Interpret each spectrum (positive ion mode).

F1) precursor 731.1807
strong (>30%): 377.0843 [C16H18NaO9+]
medium (5-30%): 163.0394 [C9H7O3+] 378.0882
weak (<5%): 215.0520 374.0765 379.0909 585.1144
What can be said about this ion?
The ion is C32H36NaO18+. Likely class: Organooxygen compounds. (p = 1.00). Observed at 2.1 min.

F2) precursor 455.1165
strong (>30%): 329.0839 [C12H18NaO9+] 455.1160 [C18H24NaO12+ (precursor)]
medium (5-30%): 127.0397 [C6H7O3+] 149.0214 [C6H6NaO3+] 201.0071 311.0731 [C12H16NaO8+] 393.1151 [C17H22NaO9+] 395.0943 [C16H20NaO10+]
weak (<5%): 163.0400 164.9865 167.0320 182.9970 185.0431 [C6H10NaO5+] 219.0217 267.0843 [C11H16NaO6+] 269.0649 327.0366 330.0893 351.0367 353.0865 396.1034 437.1093
Best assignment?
Tentative: Licoagroside B (C18H24O12, [M+Na]+), Cc1occc(=O)c1OC1OC(COC(=O)CC(C)(O)CC(=O)O)C(O)C(O)C1O, or a close isomer. (Saccharolipids). Observed at 2.7 min.

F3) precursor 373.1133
strong (>30%): 105.0348 179.0707 [C10H11O3+]
medium (5-30%): 106.0387 123.0451 [C7H7O2+] 141.0190 [C6H5O4+] 197.0812 [C10H13O4+]
weak (<5%): 113.0243 159.0300 [C6H7O5+] 180.0756
What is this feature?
Level 2: 6-(3-benzoyloxy-2-hydroxypropoxy)-3,4,5-trihydroxyoxane-2-carboxylic acid | C16H20O10 | [M+H]+ | O=C(OCC(O)COC1OC(C(=O)O)C(O)C(O)C1O)c1ccccc1 Isomers are not excluded. Observed at 2.9 min.

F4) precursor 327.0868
strong (>30%): 207.0808 [C15H11O+] 235.0758 [C16H11O2+] 253.0867 [C16H13O3+] 263.0701 [C17H11O3+]
medium (5-30%): 115.0548 [C9H7+] 117.0692 [C9H9+] 121.0283 [C7H5O2+] 143.0552 179.0844 181.0686 189.0712 [C15H9+] 195.0756 208.0832 209.0950 [C15H13O+] 218.0713 219.0816 [C16H11O+] 236.0785 247.0816 254.0885 264.0720 281.0796 [C17H13O4+]
weak (<5%): 221.0585 [C15H9O2+]
Which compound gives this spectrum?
Ion C18H15O6+, likely [M+H]+ of C18H14O6; structure open. (p = 0.95). Observed at 3.0 min.
Candidates for C18H14O6 [M+H]+, with the chance of each: O=C1OC(c2ccc(O)cc2)C(C(=O)O)C1=Cc1ccc(O)cc1 (11%) | O=C(O)C=Cc1ccc2c(c1)C(C(=O)O)C(c1ccc(O)cc1)O2 (6%) | not listed (83%)

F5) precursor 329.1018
strong (>30%): 107.0504 171.0460 219.0809 [C16H11O+] 237.0926 [C16H13O2+] 247.0763 [C17H11O2+] 265.0869 [C17H13O3+]
medium (5-30%): 119.0506 120.0576 143.0503 [C10H7O+] 144.0602 145.0648 [C10H9O+] 159.0463 187.0388 [C11H7O3+] 191.0855 [C15H11+] 195.0789 220.0857 223.0748 [C15H11O2+] 229.0771 238.0911 248.0811 266.0891 283.0977 [C17H15O4+]
What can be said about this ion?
Ion C18H17O6+, likely [M+H]+ of C18H16O6; structure open. (p = 0.98). Observed at 3.1 min.

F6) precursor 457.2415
strong (>30%): 457.2413 [C21H38NaO9+ (precursor)]
medium (5-30%): 203.0522 [C6H12NaO6+] 273.0960
weak (<5%): 274.0989 277.1739 295.1829
Annotation?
Ion C21H38NaO9+, likely [M+Na]+ of C21H38O9; structure open. (p = 0.96). Observed at 3.4 min.

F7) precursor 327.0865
strong (>30%): 207.0801 [C15H11O+] 235.0754 [C16H11O2+] 253.0857 [C16H13O3+] 263.0704 [C17H11O3+]
medium (5-30%): 115.0548 [C9H7+] 121.0282 [C7H5O2+] 143.0509 161.0619 179.0869 [C14H11+] 181.0680 183.0815 [C13H11O+] 189.0734 190.0826 208.0858 217.0698 219.0795 [C16H11O+] 236.0795 247.0761 [C17H11O2+] 254.0946 [C16H14O3+•] 264.0730 281.0836 291.0642 [C18H11O4+]
Identity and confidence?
Ion C18H15O6+, likely [M+H]+ of C18H14O6; structure open. (p = 0.96). Observed at 3.4 min.
Candidates for C18H14O6 [M+H]+, with the chance of each: O=C1OC(c2ccc(O)cc2)C(C(=O)O)C1=Cc1ccc(O)cc1 (11%) | O=C(O)C=Cc1ccc2c(c1)C(C(=O)O)C(c1ccc(O)cc1)O2 (6%) | not listed (83%)

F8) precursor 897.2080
strong (>30%): 287.0551 [C15H11O6+] 449.1078 [C21H21O11+]
medium (5-30%): 288.0586 450.1137
weak (<5%): 289.0620 451.1133
Identity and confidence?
The ion is C42H41O22+. (p = 0.94). Observed at 3.5 min.
Candidates for C21H20O11 [2M+H]+, with the chance of each: Luteolin-7-glucoside, O=c1cc(-c2ccc(O)c(O)c2)oc2cc(OC3OC(CO)C(O)C(O)C3O)cc(O)c12 (30%) | Luteolin-4'-O-glucoside, O=c1cc(-c2ccc(OC3OC(CO)C(O)C(O)C3O)c(O)c2)oc2cc(O)cc(O)c12 (6%) | kaempferol-7-O-hexoside, O=c1c(O)c(-c2ccc(O)cc2)oc2cc(OC3OC(CO)C(O)C(O)C3O)cc(O)c12 (4%) | Plantaginin, O=c1cc(-c2ccc(O)cc2)oc2cc(OC3OC(CO)C(O)C(O)C3O)c(O)c(O)c12 (4%) | not listed (56%)

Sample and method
Source given for the study: food metagenome
Mass spectrometer: maXis
Preparation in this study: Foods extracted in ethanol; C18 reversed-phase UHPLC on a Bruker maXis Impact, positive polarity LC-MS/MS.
Sample: material: food; dose: 25x dilution; extract: ethanol; method: C18 RP-UHPLC, positive mode, maXis Impact
Study: FOOD Project - Plate 1
